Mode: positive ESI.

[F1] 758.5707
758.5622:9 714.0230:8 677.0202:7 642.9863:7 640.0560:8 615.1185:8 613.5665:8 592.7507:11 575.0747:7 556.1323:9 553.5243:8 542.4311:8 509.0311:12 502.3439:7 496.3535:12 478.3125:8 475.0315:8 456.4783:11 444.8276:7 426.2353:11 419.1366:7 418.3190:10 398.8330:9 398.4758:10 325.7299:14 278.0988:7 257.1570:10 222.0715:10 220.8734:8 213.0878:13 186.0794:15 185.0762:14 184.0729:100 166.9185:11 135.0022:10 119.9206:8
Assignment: Lipid: PC 34:2 (C42H80NO8P, [M+H]+). It comes off at 6.3 min.
Assigned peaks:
  758.5622: precursor
  613.5665: C38H78O3P+ (loss of C4H3NO5)
  542.4311: C31H61NO4P+
  496.3535: C28H51NO4P+
  456.4783: C29H62NO2+
  278.0988: C7H21NO8P+
  213.0878: C7H18O5P+

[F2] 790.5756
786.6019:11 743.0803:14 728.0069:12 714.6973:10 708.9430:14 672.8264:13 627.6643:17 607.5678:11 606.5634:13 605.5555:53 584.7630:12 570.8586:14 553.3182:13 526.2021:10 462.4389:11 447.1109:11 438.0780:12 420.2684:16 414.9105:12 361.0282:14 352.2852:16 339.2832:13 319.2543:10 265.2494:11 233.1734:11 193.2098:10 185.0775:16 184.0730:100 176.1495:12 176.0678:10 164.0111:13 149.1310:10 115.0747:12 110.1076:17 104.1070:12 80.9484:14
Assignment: ether phosphatidylcholine; PC O-38:7; C46H80NO7P; [M+H]+. Sum composition; the individual chains are not resolved. It comes off at 6.4 min.
Assigned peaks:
  607.5678: C39H75O4+ (loss of C7H6NO3P)
  606.5634: C42H72NO+ (loss of C4H9O6P)
  352.2852: C21H38NO3+
  265.2494: C18H33O+
  233.1734: C12H25O4+
  149.1310: C11H17+
  115.0747: C6H11O2+
  104.1070: C5H14NO+

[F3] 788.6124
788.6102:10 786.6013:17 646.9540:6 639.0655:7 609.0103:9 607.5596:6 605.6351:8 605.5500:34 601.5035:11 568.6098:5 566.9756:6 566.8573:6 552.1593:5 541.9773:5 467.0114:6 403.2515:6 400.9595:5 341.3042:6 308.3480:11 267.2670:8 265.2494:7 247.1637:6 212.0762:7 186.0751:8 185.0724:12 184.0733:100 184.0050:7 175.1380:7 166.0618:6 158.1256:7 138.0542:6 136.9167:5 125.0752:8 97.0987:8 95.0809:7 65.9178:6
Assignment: Fragments are those of a phosphatidylcholine. Mass fits PC 36:1, C44H86NO8P, as [M+H]+. It comes off at 6.6 min.
Assigned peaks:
  788.6102: precursor
  605.5500: C39H73O4+ (loss of C5H14NO4P)
  341.3042: C21H41O3+
  267.2670: C18H35O+
  265.2494: C18H33O+
  166.0618: C5H13NO3P+
  138.0542: C7H8NO2+

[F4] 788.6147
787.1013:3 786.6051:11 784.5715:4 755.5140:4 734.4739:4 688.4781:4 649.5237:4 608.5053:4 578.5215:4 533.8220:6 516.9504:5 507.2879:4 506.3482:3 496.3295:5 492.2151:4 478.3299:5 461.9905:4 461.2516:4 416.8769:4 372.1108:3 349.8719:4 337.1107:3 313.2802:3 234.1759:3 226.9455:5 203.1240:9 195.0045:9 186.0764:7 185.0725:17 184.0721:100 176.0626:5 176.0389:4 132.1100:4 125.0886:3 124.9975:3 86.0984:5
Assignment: Level 3: PC 36:1 | C44H86NO8P | [M+H]+. It comes off at 11.9 min.
Assigned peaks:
  478.3299: C24H49NO6P+
  195.0045: C5H8O6P+

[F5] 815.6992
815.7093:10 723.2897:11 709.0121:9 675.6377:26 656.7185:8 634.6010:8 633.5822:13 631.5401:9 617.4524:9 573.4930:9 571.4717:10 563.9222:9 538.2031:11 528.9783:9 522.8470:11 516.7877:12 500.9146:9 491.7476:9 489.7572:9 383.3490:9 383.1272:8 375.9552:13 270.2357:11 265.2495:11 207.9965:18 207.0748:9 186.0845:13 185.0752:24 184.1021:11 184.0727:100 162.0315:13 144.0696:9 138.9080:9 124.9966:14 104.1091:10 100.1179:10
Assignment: Lipid: SM 42:1;O2 (C47H95N2O6P, [M+H]+). Sum composition; the individual chains are not resolved. It comes off at 7.1 min.
Assigned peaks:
  631.5401: C37H76O5P+ (loss of C10H20N2O)
  383.3490: C24H47O3+
  265.2495: C18H33O+
  207.0748: C10H11N2O3+
  162.0315: C5H9NO3P+
  124.9966: C4HN2O3+

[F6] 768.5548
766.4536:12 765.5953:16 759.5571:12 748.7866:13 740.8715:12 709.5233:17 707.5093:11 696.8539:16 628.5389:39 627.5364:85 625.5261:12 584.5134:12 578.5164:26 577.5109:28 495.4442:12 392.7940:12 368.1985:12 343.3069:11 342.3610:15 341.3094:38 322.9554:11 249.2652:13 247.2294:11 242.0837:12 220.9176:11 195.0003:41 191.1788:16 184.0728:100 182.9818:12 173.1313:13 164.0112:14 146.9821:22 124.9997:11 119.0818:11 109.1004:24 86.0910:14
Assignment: The ion is C43H79NO8P+. Likely class: Glycerophospholipids. It comes off at 8.2 min.
Assigned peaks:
  627.5364: C41H71O4+ (loss of C2H8NO4P)
  191.1788: C14H23+
  173.1313: C13H17+
  124.9997: C2H6O4P+
  109.1004: C8H13+

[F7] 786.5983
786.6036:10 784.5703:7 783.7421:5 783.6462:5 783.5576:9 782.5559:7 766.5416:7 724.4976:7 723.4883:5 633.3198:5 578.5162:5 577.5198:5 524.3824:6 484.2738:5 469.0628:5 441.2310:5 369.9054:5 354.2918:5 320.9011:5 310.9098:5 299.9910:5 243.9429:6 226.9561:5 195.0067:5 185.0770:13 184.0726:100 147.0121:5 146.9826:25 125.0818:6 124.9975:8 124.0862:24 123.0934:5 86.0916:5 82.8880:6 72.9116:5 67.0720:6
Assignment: The ion is C44H85NO8P+. It comes off at 13.1 min.
Assigned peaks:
  786.6036: precursor
  577.5198: C37H69O4+
  524.3824: C30H55NO4P+
  146.9826: C4H4O4P+

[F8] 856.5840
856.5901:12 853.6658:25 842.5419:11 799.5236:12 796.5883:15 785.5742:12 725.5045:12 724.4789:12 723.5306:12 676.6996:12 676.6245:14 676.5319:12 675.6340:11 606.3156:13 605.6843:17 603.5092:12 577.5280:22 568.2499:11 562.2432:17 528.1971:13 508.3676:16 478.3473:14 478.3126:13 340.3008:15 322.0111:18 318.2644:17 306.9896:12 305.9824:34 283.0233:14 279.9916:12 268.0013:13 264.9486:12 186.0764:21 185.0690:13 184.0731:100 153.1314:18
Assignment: PC 42:9, C50H82NO8P, [M+H]+; phosphatidylcholine by its class-specific fragments. It comes off at 9.3 min.
Assigned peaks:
  856.5901: precursor
  799.5236: C47H76O8P+ (loss of C3H7N)
  606.3156: C32H49NO8P+
  340.3008: C24H38N+
  318.2644: C17H36NO4+
  268.0013: C10H7NO6P+

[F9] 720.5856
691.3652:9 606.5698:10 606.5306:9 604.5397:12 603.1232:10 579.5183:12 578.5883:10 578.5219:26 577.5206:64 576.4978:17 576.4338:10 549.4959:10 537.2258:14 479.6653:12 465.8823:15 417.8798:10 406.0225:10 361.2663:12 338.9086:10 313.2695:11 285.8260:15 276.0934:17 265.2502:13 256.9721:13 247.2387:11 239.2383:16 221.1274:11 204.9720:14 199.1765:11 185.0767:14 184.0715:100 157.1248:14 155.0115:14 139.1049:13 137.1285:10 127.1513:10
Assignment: Lipid: PC O-32:0 (C40H82NO7P, [M+H]+). It comes off at 8.0 min.
Assigned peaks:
  604.5397: C35H75NO4P+ (loss of C5H8O3)
  578.5883: C38H76NO2+ (loss of C2H7O5P)
  577.5206: C37H69O4+ (loss of C3H14NO3P)
  576.4338: C31H63NO6P+ (loss of C9H20O)
  549.4959: C32H70O4P+ (loss of C8H13NO3)
  265.2502: C18H33O+
  221.1274: C10H22O3P+

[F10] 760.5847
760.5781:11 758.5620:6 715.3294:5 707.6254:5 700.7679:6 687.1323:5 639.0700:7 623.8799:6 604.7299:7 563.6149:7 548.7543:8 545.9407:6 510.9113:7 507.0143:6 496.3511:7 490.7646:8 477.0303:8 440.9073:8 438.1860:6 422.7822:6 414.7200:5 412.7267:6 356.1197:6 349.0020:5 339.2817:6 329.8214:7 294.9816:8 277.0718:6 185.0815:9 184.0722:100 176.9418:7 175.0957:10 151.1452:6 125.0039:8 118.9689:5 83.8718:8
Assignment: PC 34:1, C42H82NO8P, [M+H]+; phosphatidylcholine by its class-specific fragments. It comes off at 6.2 min.
Assigned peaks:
  760.5781: precursor
  563.6149: C39H79O+ (loss of C3H4NO7P)
  175.0957: C8H15O4+

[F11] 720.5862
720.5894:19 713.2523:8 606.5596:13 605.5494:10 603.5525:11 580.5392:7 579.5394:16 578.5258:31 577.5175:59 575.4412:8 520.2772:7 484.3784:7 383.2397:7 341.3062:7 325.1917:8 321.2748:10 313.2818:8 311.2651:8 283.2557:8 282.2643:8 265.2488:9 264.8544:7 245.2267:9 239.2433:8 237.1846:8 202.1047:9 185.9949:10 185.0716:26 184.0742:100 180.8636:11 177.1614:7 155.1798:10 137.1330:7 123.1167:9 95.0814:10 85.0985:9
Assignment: Lipid: PC O-32:0 (C40H82NO7P, [M+H]+). It comes off at 8.4 min.
Assigned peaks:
  720.5894: precursor
  606.5596: C35H77NO4P+ (loss of C5H6O3)
  605.5494: C39H73O4+ (loss of CH10NO3P)
  578.5258: C33H73NO4P+ (loss of C7H10O3)
  577.5175: C37H69O4+ (loss of C3H14NO3P)
  575.4412: C32H64O6P+ (loss of C8H19NO)
  484.3784: C24H55NO6P+
  245.2267: C18H29+
  237.1846: C15H25O2+
  155.1798: C11H23+
  137.1330: C10H17+
  123.1167: C9H15+

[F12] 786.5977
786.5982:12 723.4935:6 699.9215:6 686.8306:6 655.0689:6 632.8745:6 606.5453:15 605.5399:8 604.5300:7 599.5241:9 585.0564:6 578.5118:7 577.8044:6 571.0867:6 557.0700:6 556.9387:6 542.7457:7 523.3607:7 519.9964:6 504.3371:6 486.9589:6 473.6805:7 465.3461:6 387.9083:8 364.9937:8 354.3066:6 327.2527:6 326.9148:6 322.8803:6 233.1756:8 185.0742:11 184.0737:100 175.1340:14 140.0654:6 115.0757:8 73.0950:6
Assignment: Lipid: PC 36:2 (C44H84NO8P, [M+H]+). Sum composition; the individual chains are not resolved. It comes off at 6.5 min.
Assigned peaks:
  786.5982: precursor
  606.5453: C38H72NO4+ (loss of C6H13O4P)
  604.5300: C38H70NO4+ (loss of C6H15O4P)
  578.5118: C36H68NO4+
  465.3461: C28H50O3P+
  327.2527: C19H35O4+
  233.1756: C12H25O4+
  115.0757: C6H11O2+

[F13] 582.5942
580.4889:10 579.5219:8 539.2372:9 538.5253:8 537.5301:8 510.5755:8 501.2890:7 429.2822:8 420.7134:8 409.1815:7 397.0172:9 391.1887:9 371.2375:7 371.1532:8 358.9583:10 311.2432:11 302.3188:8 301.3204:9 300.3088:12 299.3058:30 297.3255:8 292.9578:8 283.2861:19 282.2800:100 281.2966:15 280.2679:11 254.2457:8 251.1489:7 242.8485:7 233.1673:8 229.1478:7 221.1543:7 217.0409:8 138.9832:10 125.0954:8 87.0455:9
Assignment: The ion is C36H76N3O2+. This ion alone may not settle the call. It comes off at 10.6 min.
Assigned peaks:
  538.5253: C33H68N3O2+ (loss of C3H8)
  537.5301: C34H69N2O2+ (loss of C2H7N)
  301.3204: C18H41N2O+
  299.3058: C18H39N2O+
  297.3255: C19H41N2+
  282.2800: C18H36NO+
  281.2966: C18H37N2+
  254.2457: C16H32NO+
  221.1543: C14H21O2+
  125.0954: C8H13O+

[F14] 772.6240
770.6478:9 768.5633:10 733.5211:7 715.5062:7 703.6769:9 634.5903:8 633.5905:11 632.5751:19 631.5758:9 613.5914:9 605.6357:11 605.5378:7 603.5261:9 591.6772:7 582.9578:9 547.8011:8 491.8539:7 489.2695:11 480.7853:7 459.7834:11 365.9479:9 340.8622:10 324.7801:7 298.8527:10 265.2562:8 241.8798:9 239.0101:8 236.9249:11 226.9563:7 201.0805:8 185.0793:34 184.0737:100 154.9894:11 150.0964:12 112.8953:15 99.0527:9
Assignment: ether phosphatidylcholine; PC O-36:2; C44H86NO7P; [M+H]+. It comes off at 13.4 min.
Assigned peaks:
  634.5903: C37H81NO4P+ (loss of C7H6O3)
  633.5905: C38H82O4P+ (loss of C6H5NO3)
  631.5758: C38H80O4P+ (loss of C6H7NO3)
  613.5914: C42H77O2+ (loss of C2H10NO5P)
  591.6772: C42H87+ (loss of C2NO7P)
  154.9894: C6H4O3P+

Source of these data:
Acquired on: maXis
Run type: blank
Dataset: 3D WinCF Tubes
